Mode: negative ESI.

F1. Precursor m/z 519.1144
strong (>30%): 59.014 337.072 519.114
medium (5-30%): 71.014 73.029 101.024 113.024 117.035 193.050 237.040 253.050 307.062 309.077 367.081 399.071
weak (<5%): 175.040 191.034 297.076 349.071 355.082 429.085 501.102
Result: Ion C24H23O13-, likely [M-H]- of C24H24O13; structure open. Collision energy 27.5.
Peak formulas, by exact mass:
  519.114 C24H23O13- (precursor)
  367.081 C20H15O7- loss of C4H8O6
  355.082 C19H15O7- loss of C5H8O6
  337.072 C19H13O6- loss of C5H10O7
  309.077 C18H13O5-
  307.062 C18H11O5-
  297.076 C17H13O5-
  253.050 C15H9O4-
  237.040 C11H9O6-
  193.050 C10H9O4-
  191.034 C10H7O4-
  175.040 C10H7O3-
  117.035 C8H5O-
  113.024 C5H5O3-
  101.024 C4H5O3-
  73.029 C3H5O2-
  71.014 C3H3O2-
  59.014 C2H3O2-

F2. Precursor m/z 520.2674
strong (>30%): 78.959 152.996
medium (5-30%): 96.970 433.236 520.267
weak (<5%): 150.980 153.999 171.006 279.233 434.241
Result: Ion C24H43NO9P-, likely [M-H]- of C24H44NO9P; structure open. Collision energy 27.5.
Peak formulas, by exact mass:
  520.267 C24H43NO9P- (precursor)
  433.236 C21H38O7P- loss of C3H5NO2
  152.996 C3H6O5P-
  96.970 H2O4P-
  78.959 O3P-

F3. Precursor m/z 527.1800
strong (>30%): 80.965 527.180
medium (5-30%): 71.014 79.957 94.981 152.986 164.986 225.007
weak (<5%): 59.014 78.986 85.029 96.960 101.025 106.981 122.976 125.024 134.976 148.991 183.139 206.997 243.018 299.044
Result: Ion C21H35O13S-, likely [M-H]- of C21H36O13S; structure open. Collision energy 27.5.
Peak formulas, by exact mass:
  527.180 C21H35O13S- (precursor)
  299.044 C9H15O9S-
  225.007 C6H9O7S-
  206.997 C6H7O6S-
  183.139 C11H19O2-
  164.986 C4H5O5S-
  152.986 C3H5O5S-
  148.991 C4H5O4S-
  134.976 C3H3O4S-
  125.024 C6H5O3-
  122.976 C2H3O4S-
  106.981 C2H3O3S-
  101.025 C4H5O3-
  96.960 HO4S-
  94.981 CH3O3S-
  85.029 C4H5O2-
  80.965 HO3S-
  78.986 CH3O2S-
  71.014 C3H3O2-
  59.014 C2H3O2-

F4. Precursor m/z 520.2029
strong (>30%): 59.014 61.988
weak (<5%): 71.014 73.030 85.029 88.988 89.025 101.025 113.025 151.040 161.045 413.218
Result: Formula only (level 4): ion C22H34NO13-; adduct uncertain. Collision energy 27.5.
Peak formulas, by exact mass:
  71.014 C3H3O2-
  59.014 C2H3O2-

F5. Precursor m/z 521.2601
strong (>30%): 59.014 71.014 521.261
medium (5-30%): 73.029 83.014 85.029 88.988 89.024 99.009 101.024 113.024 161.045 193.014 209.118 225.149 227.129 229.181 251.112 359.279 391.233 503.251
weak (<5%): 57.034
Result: Ion C24H41O12-, likely [M-H]- of C24H42O12; structure open. Collision energy 27.5.
Peak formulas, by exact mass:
  521.261 C24H41O12- (precursor)
  503.251 C24H39O11- loss of H2O
  391.233 C19H35O8- loss of C5H6O4
  229.181 C13H25O3-
  227.129 C12H19O4-
  225.149 C13H21O3-
  209.118 C12H17O3-
  193.014 C9H5O5-
  161.045 C6H9O5-
  113.024 C5H5O3-
  101.024 C4H5O3-
  99.009 C4H3O3-
  89.024 C3H5O3-
  88.988 C2HO4-
  85.029 C4H5O2-
  83.014 C4H3O2-
  73.029 C3H5O2-
  71.014 C3H3O2-
  59.014 C2H3O2-
  57.034 C3H5O-

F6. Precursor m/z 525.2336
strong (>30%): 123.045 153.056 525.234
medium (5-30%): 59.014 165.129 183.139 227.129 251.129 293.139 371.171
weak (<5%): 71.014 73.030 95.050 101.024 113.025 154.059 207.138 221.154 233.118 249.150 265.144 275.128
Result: Ion C26H37O11-, likely [M-H]- of C26H38O11; structure open. Collision energy 27.5.
Peak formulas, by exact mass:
  525.234 C26H37O11- (precursor)
  371.171 C18H27O8- loss of C8H10O3
  293.139 C16H21O5-
  265.144 C15H21O4-
  251.129 C14H19O4-
  227.129 C12H19O4-
  183.139 C11H19O2-
  165.129 C11H17O-
  153.056 C8H9O3-
  123.045 C7H7O2-
  71.014 C3H3O2-
  59.014 C2H3O2-

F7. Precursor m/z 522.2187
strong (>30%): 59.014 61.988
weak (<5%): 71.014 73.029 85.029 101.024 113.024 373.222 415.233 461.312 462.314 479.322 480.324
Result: Precursor ion composition C22H36NO13-; no structure assigned. Collision energy 27.5.
Peak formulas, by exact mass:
  71.014 C3H3O2-
  59.014 C2H3O2-

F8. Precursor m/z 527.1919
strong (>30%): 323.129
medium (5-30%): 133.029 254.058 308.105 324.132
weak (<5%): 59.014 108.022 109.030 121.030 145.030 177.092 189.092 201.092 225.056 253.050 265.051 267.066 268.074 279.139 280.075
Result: Ion C28H31O10-, likely [M-H]- of C28H32O10; structure open. Collision energy 27.5.
Peak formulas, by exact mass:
  323.129 C20H19O4-
  133.029 C8H5O2-

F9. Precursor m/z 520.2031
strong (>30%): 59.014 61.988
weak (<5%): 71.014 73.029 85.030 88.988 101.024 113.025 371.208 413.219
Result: Precursor ion composition C22H34NO13-; no structure assigned. Collision energy 27.5.
Peak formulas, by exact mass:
  59.014 C2H3O2-

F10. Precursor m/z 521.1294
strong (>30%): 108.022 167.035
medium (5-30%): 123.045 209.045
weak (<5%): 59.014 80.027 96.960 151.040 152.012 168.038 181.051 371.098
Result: Ion C24H25O13-, likely [M-H]- of C24H26O13; structure open. Collision energy 27.5.
Possible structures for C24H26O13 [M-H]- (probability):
  COc1cc(C(=O)OCC2OC(Oc3ccc(C(=O)O)cc3OC)C(OC(C)=O)C(O)C2O)ccc1O (in silico) (0.08)
  COc1cc(C(=O)OCC2OC(Oc3ccc(C(=O)O)cc3OC)C(O)C(OC(C)=O)C2O)ccc1O (in silico) (0.04)
  other (0.88)
Peak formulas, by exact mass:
  209.045 C10H9O5-
  181.051 C9H9O4-
  167.035 C8H7O4-
  123.045 C7H7O2-
  108.022 C6H4O2-•

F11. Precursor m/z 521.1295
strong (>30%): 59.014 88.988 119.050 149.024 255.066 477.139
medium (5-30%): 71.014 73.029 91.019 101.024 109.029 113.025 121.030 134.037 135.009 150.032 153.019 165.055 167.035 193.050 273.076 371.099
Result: Composition C24H25O13-; not identified further. Collision energy 27.5.
Peak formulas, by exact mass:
  477.139 C23H25O11- loss of CO2
  371.099 C16H19O10- loss of C8H6O3
  255.066 C15H11O4-
  193.050 C10H9O4-
  167.035 C8H7O4-
  165.055 C9H9O3-
  153.019 C7H5O4-
  149.024 C8H5O3-
  134.037 C8H6O2-•
  121.030 C7H5O2-
  119.050 C8H7O-
  113.025 C5H5O3-
  109.029 C6H5O2-
  101.024 C4H5O3-
  88.988 C2HO4-
  73.029 C3H5O2-
  71.014 C3H3O2-
  59.014 C2H3O2-

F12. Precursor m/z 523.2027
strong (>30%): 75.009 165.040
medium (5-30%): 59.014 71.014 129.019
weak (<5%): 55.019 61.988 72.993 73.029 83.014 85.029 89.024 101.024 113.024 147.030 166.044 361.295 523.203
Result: Best ion formula, uncertain: C22H35O14-. Collision energy 27.5.
Peak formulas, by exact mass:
  523.203 C22H35O14- (precursor)
  165.040 C5H9O6-
  129.019 C5H5O4-
  101.024 C4H5O3-
  75.009 C2H3O3-
  71.014 C3H3O2-
  59.014 C2H3O2-

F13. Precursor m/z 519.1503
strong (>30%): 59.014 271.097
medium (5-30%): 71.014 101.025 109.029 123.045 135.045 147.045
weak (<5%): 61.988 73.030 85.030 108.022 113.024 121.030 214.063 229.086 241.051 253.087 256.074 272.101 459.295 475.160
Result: Ion C25H27O12-, likely [M-H]- of C25H28O12; structure open. Collision energy 27.5.
Peak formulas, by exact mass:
  271.097 C16H15O4-
  253.087 C16H13O3-
  147.045 C9H7O2-
  135.045 C8H7O2-
  123.045 C7H7O2-
  121.030 C7H5O2-
  109.029 C6H5O2-
  101.025 C4H5O3-
  73.030 C3H5O2-
  71.014 C3H3O2-
  59.014 C2H3O2-

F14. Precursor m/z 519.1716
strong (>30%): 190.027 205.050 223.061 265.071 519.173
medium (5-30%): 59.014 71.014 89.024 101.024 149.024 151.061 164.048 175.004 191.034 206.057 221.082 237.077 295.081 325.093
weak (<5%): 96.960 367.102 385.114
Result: Ion C22H31O14-, likely [M-H]- of C22H32O14; structure open. Collision energy 27.5.
Possible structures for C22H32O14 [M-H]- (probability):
  COc1cc(C=CC(=O)OCC2OC(OCC(O)C(O)C(O)CO)C(O)C(O)C2O)cc(OC)c1O (in silico) (0.12)
  other (0.88)
Peak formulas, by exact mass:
  519.173 C22H31O14- (precursor)
  385.114 C17H21O10- loss of C5H10O4
  325.093 C15H17O8- loss of C7H14O6
  265.071 C13H13O6-
  237.077 C12H13O5-
  223.061 C11H11O5-
  221.082 C12H13O4-
  205.050 C11H9O4-
  191.034 C10H7O4-
  190.027 C10H6O4-•
  164.048 C9H8O3-•
  151.061 C5H11O5-
  149.024 C8H5O3-
  101.024 C4H5O3-
  89.024 C3H5O3-
  71.014 C3H3O2-
  59.014 C2H3O2-

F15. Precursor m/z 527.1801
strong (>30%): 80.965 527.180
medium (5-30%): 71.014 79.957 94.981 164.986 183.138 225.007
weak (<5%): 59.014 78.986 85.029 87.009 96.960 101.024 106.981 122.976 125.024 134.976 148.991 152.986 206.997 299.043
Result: Ion C21H35O13S-, likely [M-H]- of C21H36O13S; structure open. Collision energy 27.5.
Peak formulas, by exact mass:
  527.180 C21H35O13S- (precursor)
  225.007 C6H9O7S-
  206.997 C6H7O6S-
  183.138 C11H19O2-
  164.986 C4H5O5S-
  152.986 C3H5O5S-
  148.991 C4H5O4S-
  134.976 C3H3O4S-
  125.024 C6H5O3-
  122.976 C2H3O4S-
  106.981 C2H3O3S-
  101.024 C4H5O3-
  96.960 HO4S-
  94.981 CH3O3S-
  87.009 C3H3O3-
  85.029 C4H5O2-
  80.965 HO3S-
  78.986 CH3O2S-
  71.014 C3H3O2-
  59.014 C2H3O2-

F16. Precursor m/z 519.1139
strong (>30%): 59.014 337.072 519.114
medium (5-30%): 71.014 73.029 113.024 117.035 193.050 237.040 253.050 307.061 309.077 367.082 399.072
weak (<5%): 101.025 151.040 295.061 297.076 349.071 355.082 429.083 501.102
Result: Ion C24H23O13-, likely [M-H]- of C24H24O13; structure open. Collision energy 27.5.
Peak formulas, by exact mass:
  519.114 C24H23O13- (precursor)
  429.083 C21H17O10- loss of C3H6O3
  399.072 C20H15O9- loss of C4H8O4
  367.082 C20H15O7- loss of C4H8O6
  355.082 C19H15O7- loss of C5H8O6
  337.072 C19H13O6- loss of C5H10O7
  309.077 C18H13O5-
  307.061 C18H11O5-
  297.076 C17H13O5-
  295.061 C17H11O5-
  237.040 C11H9O6-
  193.050 C10H9O4-
  151.040 C8H7O3-
  117.035 C8H5O-
  113.024 C5H5O3-
  101.025 C4H5O3-
  73.029 C3H5O2-
  71.014 C3H3O2-
  59.014 C2H3O2-

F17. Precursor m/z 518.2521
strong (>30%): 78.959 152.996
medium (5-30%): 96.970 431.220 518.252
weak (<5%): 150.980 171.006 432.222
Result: [M-H]- of LPS 18:3, C24H42NO9P. Collision energy 27.5.
Peak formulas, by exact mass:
  518.252 C24H41NO9P- (precursor)
  431.220 C21H36O7P- loss of C3H5NO2
  171.006 C3H8O6P-
  152.996 C3H6O5P-
  96.970 H2O4P-
  78.959 O3P-

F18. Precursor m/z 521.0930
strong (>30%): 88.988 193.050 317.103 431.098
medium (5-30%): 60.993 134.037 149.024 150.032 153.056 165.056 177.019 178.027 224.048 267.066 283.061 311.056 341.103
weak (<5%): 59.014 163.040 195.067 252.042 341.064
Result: Best ion formula, uncertain: C23H21O14-. Collision energy 27.5.
Peak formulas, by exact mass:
  431.098 C21H19O10- loss of C2H2O4
  341.103 C19H17O6- loss of C4H4O8
  317.103 C17H17O6-
  311.056 C17H11O6-
  283.061 C16H11O5-
  267.066 C16H11O4-
  195.067 C10H11O4-
  193.050 C10H9O4-
  178.027 C9H6O4-•
  177.019 C9H5O4-
  165.056 C9H9O3-
  163.040 C9H7O3-
  153.056 C8H9O3-
  149.024 C8H5O3-
  88.988 C2HO4-
  60.993 CHO3-
  59.014 C2H3O2-

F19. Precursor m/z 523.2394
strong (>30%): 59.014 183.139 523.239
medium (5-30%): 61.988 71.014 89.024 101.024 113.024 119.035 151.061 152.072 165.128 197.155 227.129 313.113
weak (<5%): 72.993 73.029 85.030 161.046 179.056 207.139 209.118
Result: Composition C23H39O13-; not identified further. Collision energy 27.5.
Peak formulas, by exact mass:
  523.239 C23H39O13- (precursor)
  313.113 C11H21O10-
  227.129 C12H19O4-
  209.118 C12H17O3-
  207.139 C13H19O2-
  197.155 C12H21O2-
  183.139 C11H19O2-
  179.056 C6H11O6-
  165.128 C11H17O-
  161.046 C6H9O5-
  151.061 C5H11O5-
  119.035 C4H7O4-
  113.024 C5H5O3-
  101.024 C4H5O3-
  89.024 C3H5O3-
  85.030 C4H5O2-
  73.029 C3H5O2-
  72.993 C2HO3-
  71.014 C3H3O2-
  59.014 C2H3O2-

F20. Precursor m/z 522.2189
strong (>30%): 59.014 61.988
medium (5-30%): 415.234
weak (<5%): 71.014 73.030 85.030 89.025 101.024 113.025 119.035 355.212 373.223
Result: Formula only (level 4): ion C22H36NO13-; adduct uncertain. Collision energy 27.5.
Peak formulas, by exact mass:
  415.234 C21H35O8- loss of CHNO5
  373.223 C19H33O7- loss of C3H3NO6
  59.014 C2H3O2-

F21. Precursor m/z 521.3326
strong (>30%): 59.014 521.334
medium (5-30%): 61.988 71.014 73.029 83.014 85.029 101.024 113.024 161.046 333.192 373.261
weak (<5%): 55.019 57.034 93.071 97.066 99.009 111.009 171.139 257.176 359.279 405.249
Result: Composition C26H49O10-; not identified further. Collision energy 27.5.
Peak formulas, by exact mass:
  521.334 C26H49O10- (precursor)
  405.249 C20H37O8- loss of C6H12O2
  373.261 C20H37O6- loss of C6H12O4
  333.192 C16H29O7- loss of C10H20O3
  257.176 C14H25O4-
  171.139 C10H19O2-
  161.046 C6H9O5-
  113.024 C5H5O3-
  111.009 C5H3O3-
  101.024 C4H5O3-
  99.009 C4H3O3-
  97.066 C6H9O-
  93.071 C7H9-
  85.029 C4H5O2-
  83.014 C4H3O2-
  73.029 C3H5O2-
  71.014 C3H3O2-
  59.014 C2H3O2-
  57.034 C3H5O-
  55.019 C3H3O-

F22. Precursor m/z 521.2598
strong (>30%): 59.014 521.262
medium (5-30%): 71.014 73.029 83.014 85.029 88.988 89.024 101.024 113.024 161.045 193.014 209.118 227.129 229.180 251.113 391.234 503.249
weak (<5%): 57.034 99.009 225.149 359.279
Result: Composition C24H41O12-; not identified further. Collision energy 27.5.
Peak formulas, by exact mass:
  521.262 C24H41O12- (precursor)
  503.249 C24H39O11- loss of H2O
  391.234 C19H35O8- loss of C5H6O4
  227.129 C12H19O4-
  225.149 C13H21O3-
  209.118 C12H17O3-
  193.014 C9H5O5-
  161.045 C6H9O5-
  113.024 C5H5O3-
  101.024 C4H5O3-
  99.009 C4H3O3-
  89.024 C3H5O3-
  88.988 C2HO4-
  85.029 C4H5O2-
  83.014 C4H3O2-
  73.029 C3H5O2-
  71.014 C3H3O2-
  59.014 C2H3O2-
  57.034 C3H5O-

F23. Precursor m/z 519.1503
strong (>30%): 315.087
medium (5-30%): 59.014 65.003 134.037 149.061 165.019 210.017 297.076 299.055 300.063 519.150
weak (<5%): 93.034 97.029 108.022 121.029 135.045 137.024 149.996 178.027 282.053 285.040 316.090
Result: Ion C25H27O12-, likely [M-H]- of C25H28O12; structure open. Collision energy 27.5.
Peak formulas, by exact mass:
  519.150 C25H27O12- (precursor)
  315.087 C17H15O6-
  300.063 C16H12O6-•
  299.055 C16H11O6-
  297.076 C17H13O5-
  285.040 C15H9O6-
  165.019 C8H5O4-
  149.061 C9H9O2-
  135.045 C8H7O2-
  134.037 C8H6O2-•
  97.029 C5H5O2-
  65.003 C4HO-
  59.014 C2H3O2-

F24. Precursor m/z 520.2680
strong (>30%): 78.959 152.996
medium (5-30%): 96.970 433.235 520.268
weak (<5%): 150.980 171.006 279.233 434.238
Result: Ion C24H43NO9P-, likely [M-H]- of C24H44NO9P; structure open. Collision energy 27.5.
Peak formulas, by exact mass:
  520.268 C24H43NO9P- (precursor)
  433.235 C21H38O7P- loss of C3H5NO2
  152.996 C3H6O5P-
  96.970 H2O4P-
  78.959 O3P-

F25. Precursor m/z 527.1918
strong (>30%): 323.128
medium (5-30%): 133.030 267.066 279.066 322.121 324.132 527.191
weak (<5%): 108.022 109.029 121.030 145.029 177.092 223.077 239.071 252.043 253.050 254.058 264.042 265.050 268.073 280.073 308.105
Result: Ion C28H31O10-, likely [M-H]- of C28H32O10; structure open. Collision energy 27.5.
Peak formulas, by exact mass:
  527.191 C28H31O10- (precursor)
  323.128 C20H19O4-
  322.121 C20H18O4-•
  279.066 C17H11O4-
  267.066 C16H11O4-
  133.030 C8H5O2-

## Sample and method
Study organism: Erythrina variegata
Acquired on: Q Exactive
Project: Reference metabolome of Erythrina variegata, several tissues, redundant spectra removed
